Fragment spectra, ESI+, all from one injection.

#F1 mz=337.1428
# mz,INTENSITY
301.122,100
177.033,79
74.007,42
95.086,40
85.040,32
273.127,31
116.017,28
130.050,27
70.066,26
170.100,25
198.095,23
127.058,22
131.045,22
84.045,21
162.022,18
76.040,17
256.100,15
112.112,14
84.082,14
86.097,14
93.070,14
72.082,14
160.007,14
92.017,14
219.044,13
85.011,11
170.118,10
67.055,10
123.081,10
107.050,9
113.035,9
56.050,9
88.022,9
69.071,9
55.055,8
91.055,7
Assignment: Likely formula C13H24N2O6S ([M+H]+, ion C13H25N2O6S+). Collision energy 27.5.
Structure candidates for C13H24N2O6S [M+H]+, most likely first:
CCCCCC(O)C(SCC(N)C(=O)NCC(=O)O)C(=O)O (in silico) 0.13
something else 0.87
Peak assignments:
55.055 C4H7+
56.050 C3H6N+
67.055 C5H7+
69.071 C5H9+
70.066 C4H8N+
72.082 C4H10N+
74.007 C2H4NS+
76.040 C2H6NO2+
84.045 C4H6NO+
84.082 C5H10N+
85.011 C4H5S+
85.040 C3H5N2O+
86.097 C5H12N+
88.022 C3H6NS+
91.055 C7H7+
92.017 C2H6NOS+
93.070 C7H9+
95.086 C7H11+
107.050 C7H7O+
112.112 C7H14N+
113.035 C4H5N2O2+
116.017 C4H6NOS+
123.081 C8H11O+
127.058 C7H11S+
130.050 C5H8NO3+
131.045 C4H7N2O3+
160.007 C5H6NO3S+ loss of C8H19NO3
162.022 C5H8NO3S+ loss of C8H17NO3
170.100 C9H16NS+ loss of C4H9NO6
170.118 C9H16NO2+ loss of C4H9NO4S
177.033 C5H9N2O3S+ loss of C8H16O3
198.095 C10H16NOS+ loss of C3H9NO5
219.044 C7H11N2O4S+ loss of C6H14O2
273.127 C12H21N2O3S+ loss of CH2O2 + H2O
301.122 C13H21N2O4S+ loss of 2 H2O

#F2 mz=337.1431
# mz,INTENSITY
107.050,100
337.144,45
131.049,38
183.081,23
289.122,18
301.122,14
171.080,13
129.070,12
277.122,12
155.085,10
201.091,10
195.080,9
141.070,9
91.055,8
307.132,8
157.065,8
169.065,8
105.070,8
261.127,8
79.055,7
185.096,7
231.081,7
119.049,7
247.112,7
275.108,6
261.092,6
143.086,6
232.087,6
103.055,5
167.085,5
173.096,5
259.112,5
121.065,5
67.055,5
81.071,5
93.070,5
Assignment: Ion formula C21H21O4+; adduct and structure open. Collision energy 27.5.
Peak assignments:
67.055 C5H7+
79.055 C6H7+
81.071 C6H9+
91.055 C7H7+
93.070 C7H9+
103.055 C8H7+
105.070 C8H9+
107.050 C7H7O+
119.049 C8H7O+
121.065 C8H9O+
129.070 C10H9+
131.049 C9H7O+
141.070 C11H9+ loss of C10H12O4
143.086 C11H11+ loss of C10H10O4
155.085 C12H11+ loss of C9H10O4
157.065 C11H9O+ loss of C10H12O3
167.085 C13H11+ loss of C8H10O4
169.065 C12H9O+ loss of C9H12O3
171.080 C12H11O+ loss of C9H10O3
173.096 C12H13O+ loss of C9H8O3
183.081 C13H11O+ loss of C8H10O3
185.096 C13H13O+ loss of C8H8O3
201.091 C13H13O2+ loss of C8H8O2
231.081 C17H11O+ loss of C4H10O3
247.112 C18H15O+ loss of C3H6O3
259.112 C19H15O+ loss of C2H6O3
261.092 C18H13O2+ loss of C3H8O2
275.108 C19H15O2+ loss of C2H6O2
289.122 C20H17O2+ loss of CH4O2
337.144 precursor

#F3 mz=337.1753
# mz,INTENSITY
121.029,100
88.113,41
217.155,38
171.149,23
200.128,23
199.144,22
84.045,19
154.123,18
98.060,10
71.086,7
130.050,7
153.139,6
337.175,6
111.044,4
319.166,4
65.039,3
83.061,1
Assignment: Likely formula C17H24N2O5 ([M+H]+, ion C17H25N2O5+). Likely class: Carboxylic acids and derivatives. Collision energy 27.5.
Peak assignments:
71.086 C5H11+
84.045 C4H6NO+
88.113 C5H14N+
98.060 C5H8NO+
121.029 C7H5O2+
130.050 C5H8NO3+
153.139 C9H17N2+ loss of C8H8O5
154.123 C9H16NO+ loss of C8H9NO4
171.149 C9H19N2O+ loss of C8H6O4
199.144 C10H19N2O2+ loss of C7H6O3
200.128 C10H18NO3+ loss of C7H7NO2
217.155 C10H21N2O3+ loss of C7H4O2
337.175 precursor

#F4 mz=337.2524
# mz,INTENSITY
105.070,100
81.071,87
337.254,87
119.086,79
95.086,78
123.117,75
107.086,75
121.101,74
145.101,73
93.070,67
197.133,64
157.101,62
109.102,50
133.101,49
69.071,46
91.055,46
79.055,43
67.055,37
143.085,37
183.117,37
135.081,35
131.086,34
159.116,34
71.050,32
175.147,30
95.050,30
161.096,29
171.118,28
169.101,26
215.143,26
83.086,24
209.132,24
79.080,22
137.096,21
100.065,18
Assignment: Tentative composition C24H33O+. Collision energy 27.5.
Peak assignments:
67.055 C5H7+
69.071 C5H9+
71.050 C4H7O+
79.055 C6H7+
81.071 C6H9+
83.086 C6H11+
91.055 C7H7+
93.070 C7H9+
95.050 C6H7O+
95.086 C7H11+
105.070 C8H9+
107.086 C8H11+
109.102 C8H13+
119.086 C9H11+
121.101 C9H13+
123.117 C9H15+
131.086 C10H11+
133.101 C10H13+
135.081 C9H11O+
137.096 C9H13O+
143.085 C11H11+ loss of C13H22O
145.101 C11H13+ loss of C13H20O
157.101 C12H13+ loss of C12H20O
159.116 C12H15+ loss of C12H18O
161.096 C11H13O+ loss of C13H20
169.101 C13H13+ loss of C11H20O
171.118 C13H15+ loss of C11H18O
183.117 C14H15+ loss of C10H18O
197.133 C15H17+ loss of C9H16O
215.143 C15H19O+ loss of C9H14
337.254 precursor

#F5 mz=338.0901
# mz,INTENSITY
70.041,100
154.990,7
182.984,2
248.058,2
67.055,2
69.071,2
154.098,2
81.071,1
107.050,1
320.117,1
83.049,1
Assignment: Unassigned. Collision energy 27.5.

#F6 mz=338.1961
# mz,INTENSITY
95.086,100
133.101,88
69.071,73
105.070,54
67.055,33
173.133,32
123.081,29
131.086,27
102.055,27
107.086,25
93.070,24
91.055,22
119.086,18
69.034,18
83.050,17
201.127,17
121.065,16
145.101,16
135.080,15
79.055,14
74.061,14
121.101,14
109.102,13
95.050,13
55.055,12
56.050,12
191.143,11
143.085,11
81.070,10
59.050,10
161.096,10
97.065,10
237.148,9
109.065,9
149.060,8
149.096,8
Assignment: Ion formula C18H28NO5+; adduct and structure open. Collision energy 27.5.
Peak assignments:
55.055 C4H7+
56.050 C3H6N+
59.050 C3H7O+
67.055 C5H7+
69.034 C4H5O+
69.071 C5H9+
74.061 C3H8NO+
79.055 C6H7+
81.070 C6H9+
83.050 C5H7O+
91.055 C7H7+
93.070 C7H9+
95.050 C6H7O+
95.086 C7H11+
97.065 C6H9O+
102.055 C4H8NO2+
105.070 C8H9+
107.086 C8H11+
109.065 C7H9O+
109.102 C8H13+
119.086 C9H11+
121.065 C8H9O+
121.101 C9H13+
123.081 C8H11O+
131.086 C10H11+
133.101 C10H13+
135.080 C9H11O+
143.085 C11H11+ loss of C7H17NO5
145.101 C11H13+ loss of C7H15NO5
149.060 C9H9O2+ loss of C9H19NO3
149.096 C10H13O+ loss of C8H15NO4
161.096 C11H13O+ loss of C7H15NO4
173.133 C13H17+ loss of C5H11NO5
191.143 C13H19O+ loss of C5H9NO4
201.127 C14H17O+ loss of C4H11NO4

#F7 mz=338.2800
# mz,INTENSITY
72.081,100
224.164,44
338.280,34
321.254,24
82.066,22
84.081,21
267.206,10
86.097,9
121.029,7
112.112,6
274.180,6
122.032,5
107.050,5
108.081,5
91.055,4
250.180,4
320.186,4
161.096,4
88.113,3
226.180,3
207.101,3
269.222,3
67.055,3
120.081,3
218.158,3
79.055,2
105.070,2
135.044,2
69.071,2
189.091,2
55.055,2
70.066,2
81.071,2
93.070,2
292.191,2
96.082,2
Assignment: Ion formula C19H36N3O2+; adduct and structure open. Collision energy 27.5.
Peak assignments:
72.081 C4H10N+
82.066 C5H8N+
84.081 C5H10N+
86.097 C5H12N+
91.055 C7H7+
107.050 C7H7O+
108.081 C7H10N+
112.112 C7H14N+
121.029 C7H5O2+
224.164 C13H22NO2+ loss of C6H14N2
250.180 C15H24NO2+ loss of C4H12N2
267.206 C15H27N2O2+ loss of C4H9N
321.254 C19H33N2O2+ loss of NH3
338.280 precursor

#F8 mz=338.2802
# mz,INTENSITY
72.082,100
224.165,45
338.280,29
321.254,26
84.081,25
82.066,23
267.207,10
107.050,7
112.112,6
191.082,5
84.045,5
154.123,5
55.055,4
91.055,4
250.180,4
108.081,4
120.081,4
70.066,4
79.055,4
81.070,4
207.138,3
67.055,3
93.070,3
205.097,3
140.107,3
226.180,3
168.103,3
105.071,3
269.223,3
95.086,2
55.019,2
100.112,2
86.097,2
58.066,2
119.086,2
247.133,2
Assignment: Ion formula C19H36N3O2+; adduct and structure open. Collision energy 27.5.
Peak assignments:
55.055 C4H7+
72.082 C4H10N+
82.066 C5H8N+
84.045 C4H6NO+
84.081 C5H10N+
91.055 C7H7+
107.050 C7H7O+
108.081 C7H10N+
112.112 C7H14N+
154.123 C9H16NO+ loss of C10H20N2O
224.165 C13H22NO2+ loss of C6H14N2
250.180 C15H24NO2+ loss of C4H12N2
267.207 C15H27N2O2+ loss of C4H9N
321.254 C19H33N2O2+ loss of NH3
338.280 precursor

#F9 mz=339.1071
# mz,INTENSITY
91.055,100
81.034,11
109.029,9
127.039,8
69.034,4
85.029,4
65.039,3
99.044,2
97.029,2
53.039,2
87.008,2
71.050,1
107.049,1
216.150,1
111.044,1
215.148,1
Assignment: Ion formula C16H19O8+; adduct and structure open. Collision energy 27.5.
Peak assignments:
69.034 C4H5O+
81.034 C5H5O+
91.055 C7H7+
109.029 C6H5O2+
127.039 C6H7O3+

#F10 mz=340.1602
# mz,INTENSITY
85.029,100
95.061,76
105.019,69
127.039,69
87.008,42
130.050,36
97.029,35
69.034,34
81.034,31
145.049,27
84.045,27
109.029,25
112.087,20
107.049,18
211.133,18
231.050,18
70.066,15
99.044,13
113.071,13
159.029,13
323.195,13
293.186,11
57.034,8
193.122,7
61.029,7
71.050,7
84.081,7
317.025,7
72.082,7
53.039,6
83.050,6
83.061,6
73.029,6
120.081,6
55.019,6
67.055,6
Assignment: Ion formula C13H26NO9+; adduct and structure open. Collision energy 27.5.
Peak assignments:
53.039 C4H5+
55.019 C3H3O+
57.034 C3H5O+
61.029 C2H5O2+
67.055 C5H7+
69.034 C4H5O+
71.050 C4H7O+
73.029 C3H5O2+
81.034 C5H5O+
83.050 C5H7O+
85.029 C4H5O2+
87.008 C3H3O3+
97.029 C5H5O2+
99.044 C5H7O2+
105.019 C3H5O4+
107.049 C7H7O+
109.029 C6H5O2+
127.039 C6H7O3+
145.049 C6H9O4+ loss of C7H17NO5
159.029 C6H7O5+ loss of C7H19NO4
211.133 C12H19O3+ loss of CH7NO6

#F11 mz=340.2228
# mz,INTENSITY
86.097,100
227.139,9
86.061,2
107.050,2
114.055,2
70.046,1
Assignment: Tentative composition C17H30N3O4+. Collision energy 27.5.
Peak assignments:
86.097 C5H12N+
227.139 C11H19N2O3+ loss of C6H11NO

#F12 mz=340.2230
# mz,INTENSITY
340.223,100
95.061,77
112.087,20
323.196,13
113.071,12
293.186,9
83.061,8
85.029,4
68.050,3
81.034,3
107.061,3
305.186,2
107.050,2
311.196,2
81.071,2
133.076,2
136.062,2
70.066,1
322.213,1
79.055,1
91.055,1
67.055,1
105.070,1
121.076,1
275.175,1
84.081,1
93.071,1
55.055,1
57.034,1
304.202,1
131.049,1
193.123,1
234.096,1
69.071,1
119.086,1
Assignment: Ion formula C17H30N3O4+; adduct and structure open. Collision energy 27.5.
Peak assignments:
83.061 C4H7N2+
85.029 C4H5O2+
95.061 C5H7N2+
112.087 C5H10N3+
113.071 C5H9N2O+
340.223 precursor

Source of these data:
Source given for the study: Cucurbita moschata
MS platform: Q Exactive
Project: Reference metabolome of Cucurbita moschata, several tissues, redundant spectra removed
